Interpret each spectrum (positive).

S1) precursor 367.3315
{"peaks": [[367.3330, 100, "precursor"], [350.3057, 80, "C22H40NO2+ (loss of NH3)"], [72.0810, 56, "C4H10N+"], [81.0701, 8, "C6H9+"], [121.1011, 8, "C9H13+"], [95.0856, 7, "C7H11+"], [351.3071, 6], [107.0858, 5, "C8H11+"], [332.2956, 5, "C22H38NO+ (loss of H2O + NH3)"], [303.9423, 5], [70.0652, 4, "C4H8N+"], [127.0873, 4, "C6H11N2O+"], [80.9664, 4]]}
Result: The ion is C22H43N2O2+. RT = 4.8 min

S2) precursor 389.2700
{"peaks": [[389.2697, 100, "precursor"], [353.2479, 39, "C24H33O2+ (loss of 2 H2O)"], [335.2370, 34, "C24H31O+ (loss of 3 H2O)"], [371.2586, 29, "C24H35O3+ (loss of H2O)"], [95.0857, 29, "C7H11+"], [159.1171, 28, "C12H15+"], [135.1171, 13, "C10H15+"], [93.0699, 12, "C7H9+"], [157.1007, 11, "C12H13+"], [81.0702, 10, "C6H9+"], [119.0860, 10, "C9H11+"], [147.1171, 10, "C11H15+"], [175.1122, 9, "C12H15O+"], [107.0857, 9, "C8H11+"], [123.0810, 9, "C8H11O+"], [354.2477, 8], [211.1478, 8, "C16H19+"], [145.1014, 8, "C11H13+"], [133.1010, 8, "C10H13+"], [132.1578, 7], [173.1327, 7, "C13H17+"], [382.8524, 6], [131.0857, 6, "C10H11+"], [79.0544, 6, "C6H7+"], [99.0445, 6, "C5H7O2+"], [221.9866, 6], [149.1331, 6, "C11H17+"], [71.9720, 5]]}
Result: The ion is C24H37O4+. RT = 4.8 min.
Ranked candidates: CC(CCC(=O)O)C1CCC2C3C(=O)C(O)C4CC(O)CCC4(C)C3CCC12C as [M+H-H2O]+ (0.30) | 9(11),(5beta)-Cholenic acid-3alpha-ol-12-one, CC(CCC(=O)O)C1CCC2C3CCC4CC(O)CCC4(C)C3=CC(=O)C12C as [M+H]+ (0.07) | 3beta-Hydroxy-11-oxo-5beta-chol-8-en-24-oic Acid, CC(CCC(=O)O)C1CCC2C3=C(C(=O)CC21C)C1(C)CCC(O)CC1CC3 as [M+H]+ (0.05) | 3,6-Diketocholanic acid, CC(CCC(=O)O)C1CCC2C3CC(=O)C4CC(=O)CCC4(C)C3CCC12C as [M+H]+ (0.04) | something else (0.54)

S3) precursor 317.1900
{"peaks": [[158.1001, 100, "C8H16NS+"], [172.0798, 29, "C8H14NOS+"], [86.0966, 27, "C5H12N+"], [300.1623, 12, "C15H26NO3S+ (loss of NH3)"], [214.1797, 10, "C12H24NO2+"], [100.1120, 8, "C6H14N+"], [132.1023, 8, "C6H14NO2+"], [116.0524, 8, "C5H10NS+"], [218.0858, 7, "C9H16NO3S+ (loss of C6H13N)"], [312.1953, 6], [140.1064, 6, "C8H14NO+"], [68.9007, 4]]}
Result: Ion C15H29N2O3S+, likely [M+H]+ of C15H28N2O3S; structure open. RT = 4.9 min

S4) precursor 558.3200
{"peaks": [[104.1071, 100, "C5H14NO+"], [499.2442, 41, "C23H41NaO8P+ (loss of C3H9N)"], [86.0965, 39, "C5H12N+"], [146.9817, 27, "C2H5NaO4P+"], [375.2521, 19], [59.0495, 8, "C3H7O+"], [70.0652, 7, "C4H8N+"], [110.0713, 6], [483.2972, 6], [500.2375, 6, "C22H40NNaO8P+ (loss of C4H10)"], [74.0610, 5, "C3H8NO+"], [410.8494, 5], [177.0546, 5, "C10H9O3+"], [458.7200, 5], [129.1029, 5], [77.9871, 4]]}
Result: Ion C26H50NNaO8P+, likely [M+Na]+ of C26H50NO8P; structure open. RT = 4.9 min

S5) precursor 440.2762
{"peaks": [[184.0735, 100, "C5H15NO4P+"], [104.1072, 55, "C5H14NO+"], [86.0965, 21, "C5H12N+"], [440.2769, 13, "precursor"], [60.0812, 4, "C3H10N+"], [124.9996, 4, "C2H6O4P+"], [115.1309, 4], [326.1399, 3], [148.8968, 3], [75.0098, 3]]}
Result: [M+H]+ of LPC 12:0, C20H42NO7P (rule-based lipid annotation). RT = 5.0 min

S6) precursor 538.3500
{"peaks": [[184.0736, 100, "C5H15NO4P+"], [104.1070, 74, "C5H14NO+"], [86.0965, 28, "C5H12N+"], [538.3510, 13, "precursor"], [70.0655, 4], [129.1027, 3], [527.2524, 3], [66.9345, 3]]}
Result: Lipid LPC 18:1;O (C26H52NO8P, [M+H]+); chains and positions are not fixed. RT = 5.0 min

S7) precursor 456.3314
{"peaks": [[456.3326, 100, "precursor"], [85.0286, 94, "C4H5O2+"], [60.0813, 21, "C3H10N+"], [121.1013, 16, "C9H13+"], [135.1171, 9, "C10H15+"], [81.0701, 9, "C6H9+"], [277.2168, 8, "C18H29O2+"], [95.0855, 8, "C7H11+"], [379.2492, 6, "C22H35O5+ (loss of C3H11NO)"], [107.0858, 6, "C8H11+"], [144.1019, 6, "C7H14NO2+"], [165.1277, 6, "C11H17O+"], [231.2136, 5], [79.0546, 5, "C6H7+"], [161.1333, 4, "C12H17+"], [149.1334, 4, "C11H17+"], [342.9854, 4], [67.0544, 4, "C5H7+"], [115.8603, 4], [167.1071, 4], [55.0547, 4]]}
Result: Fragments are those of a acylcarnitine. Mass fits CAR 18:2;O2, C25H45NO6, as [M+H]+. RT = 5.1 min

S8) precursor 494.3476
{"peaks": [[494.3504, 100, "precursor"], [85.0287, 95, "C4H5O2+"], [123.0441, 63, "C7H7O2+"], [333.2431, 30, "C21H33O3+"], [60.0812, 21, "C3H10N+"], [435.2765, 10, "C25H39O6+ (loss of C3H9N)"], [357.1398, 7], [134.9416, 5], [65.9584, 5], [75.9189, 4]]}
Result: acylcarnitine; CAR 21:4;O2; C28H47NO6; [M+H]+. RT = 5.2 min

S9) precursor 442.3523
{"peaks": [[85.0286, 100, "C4H5O2+"], [442.3534, 65, "precursor"], [60.0812, 14, "C3H10N+"], [69.0703, 9, "C5H9+"], [83.0859, 6, "C6H11+"], [144.1019, 3], [81.0698, 2], [55.0547, 2]]}
Result: Fragments are those of a acylcarnitine. Mass fits CAR 18:1;O, C25H47NO5, as [M+H]+. RT = 5.2 min

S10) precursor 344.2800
{"peaks": [[85.0286, 100, "C4H5O2+"], [344.2803, 40, "precursor"], [60.0812, 12, "C3H10N+"], [115.9987, 4], [84.9601, 3], [70.0466, 3]]}
Result: The ion is C19H38NO4+. RT = 5.2 min

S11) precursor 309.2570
{"peaks": [[309.2578, 100, "precursor"], [145.1013, 50, "C11H13+"], [201.1639, 11, "C15H21+"], [215.1802, 10, "C16H23+ (loss of C7H10)"], [149.1335, 8, "C11H17+"], [107.0851, 8, "C8H11+"], [227.1790, 7, "C17H23+ (loss of C6H10)"], [121.1012, 7, "C9H13+"], [147.1174, 7, "C11H15+"], [213.1634, 6, "C16H21+ (loss of C7H12)"], [67.0549, 5, "C5H7+"], [261.1366, 5], [254.1743, 5], [105.0700, 5, "C8H9+"], [81.0507, 4], [63.9663, 3]]}
Result: The ion is C23H33+. RT = 5.3 min

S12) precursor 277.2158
{"peaks": [[277.2162, 100, "precursor"], [93.0701, 33, "C7H9+"], [135.1170, 31, "C10H15+"], [107.0858, 26, "C8H11+"], [121.1012, 23, "C9H13+"], [67.0546, 23, "C5H7+"], [81.0702, 22, "C6H9+"], [149.1323, 20, "C11H17+"], [79.0545, 20, "C6H7+"], [95.0856, 19, "C7H11+"], [105.0701, 19, "C8H9+"], [119.0857, 10, "C9H11+"], [109.1013, 10, "C8H13+"], [71.0859, 9, "C5H11+"], [147.1171, 9, "C11H15+"], [133.1010, 7, "C10H13+"], [259.2067, 7, "C18H27O+ (loss of H2O)"], [69.0702, 7, "C5H9+"], [83.0855, 6, "C6H11+"], [272.8787, 6], [55.0546, 6, "C4H7+"], [163.1484, 6, "C12H19+"], [91.0545, 6, "C7H7+"], [207.1389, 6, "C13H19O2+ (loss of C5H10)"], [197.8911, 5], [231.2120, 5, "C17H27+ (loss of CH2O2)"], [185.1326, 5], [161.1329, 5, "C12H17+"]]}
Result: The ion is C18H29O2+. RT = 5.3 min

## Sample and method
Organism or sample type: Mus musculus
MS platform: Q Exactive
Sample: method: reverse phase C18, positive ESI, Q Exactive; extract: methanol-water (1:1); material: stomach
Study: ABX 3D Mouse Plates 1-16
Accession: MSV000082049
